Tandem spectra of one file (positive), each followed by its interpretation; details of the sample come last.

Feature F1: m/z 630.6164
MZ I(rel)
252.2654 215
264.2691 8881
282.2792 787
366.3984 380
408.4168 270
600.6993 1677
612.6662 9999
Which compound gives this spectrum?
Lipid: Cer 18:1;O2/24:1 (C42H81NO3, [M+H-H2O]+). RT = 3833 s.
Fragment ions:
m/z 264.2691 C18H34N+
m/z 282.2792 C18H36NO+

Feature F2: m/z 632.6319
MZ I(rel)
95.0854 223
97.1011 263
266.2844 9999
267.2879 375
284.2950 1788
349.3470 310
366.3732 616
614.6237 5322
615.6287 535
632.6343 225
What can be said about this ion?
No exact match. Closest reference: Cer 42:1;O2 ([M+H]+ 650.6446), shifted by -18.0106 (-H2O). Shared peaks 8, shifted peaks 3. That gives C42H82NO2+. Most simply water lost: an anhydro form, or an in-source dehydration ion of the same compound, position undetermined. The formula is firmer than the structure. RT = 3842 s.
Fragment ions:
m/z 95.0854 C7H11+
m/z 97.1011 C7H13+
m/z 266.2844 C18H36N+
m/z 284.2950 C18H38NO+
m/z 349.3470 C24H45O+
m/z 366.3732 C24H48NO+
m/z 614.6237 C42H80NO+
m/z 632.6343 C42H82NO2+ precursor

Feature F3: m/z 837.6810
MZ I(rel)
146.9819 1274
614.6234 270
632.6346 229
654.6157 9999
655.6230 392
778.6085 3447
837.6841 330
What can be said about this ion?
Likely formula C47H95N2O6P ([M+Na]+, ion C47H95N2NaO6P+). Likely class: Sphingolipids. RT = 3800 s.
Fragment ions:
m/z 146.9819 C2H5NaO4P+
m/z 778.6085 C44H86NNaO6P+
m/z 837.6841 C47H95N2NaO6P+ precursor

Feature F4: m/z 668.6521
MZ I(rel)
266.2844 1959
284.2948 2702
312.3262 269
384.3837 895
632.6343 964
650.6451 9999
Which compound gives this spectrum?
Likely formula C42H85NO4 ([M+H]+, ion C42H86NO4+). Likely class: Sphingolipids. RT = 3801 s.
Fragment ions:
m/z 266.2844 C18H36N+
m/z 284.2948 C18H38NO+
m/z 384.3837 C24H50NO2+
m/z 632.6343 C42H82NO2+
m/z 650.6451 C42H84NO3+

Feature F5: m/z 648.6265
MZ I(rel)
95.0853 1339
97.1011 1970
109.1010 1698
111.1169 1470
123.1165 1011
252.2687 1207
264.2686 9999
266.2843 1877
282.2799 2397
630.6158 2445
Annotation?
ceramide; Cer 18:1;O2/24:1; C42H81NO3; [M+H]+. Double-bond positions are not determined. RT = 3823 s.
Fragment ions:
m/z 95.0853 C7H11+
m/z 97.1011 C7H13+
m/z 109.1010 C8H13+
m/z 111.1169 C8H15+
m/z 123.1165 C9H15+
m/z 252.2687 C17H34N+
m/z 264.2686 C18H34N+
m/z 266.2843 C18H36N+
m/z 282.2799 C18H36NO+
m/z 630.6158 C42H80NO2+

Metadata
Species: Homo sapiens
Mass spectrometer: LTQ Orbitrap Velos
Run details: method: lipidomics, positive mode; material: Calu-3 2B4 cells; time: 0 hours; treatment: MERS-CoV delta16 mutant infection
Data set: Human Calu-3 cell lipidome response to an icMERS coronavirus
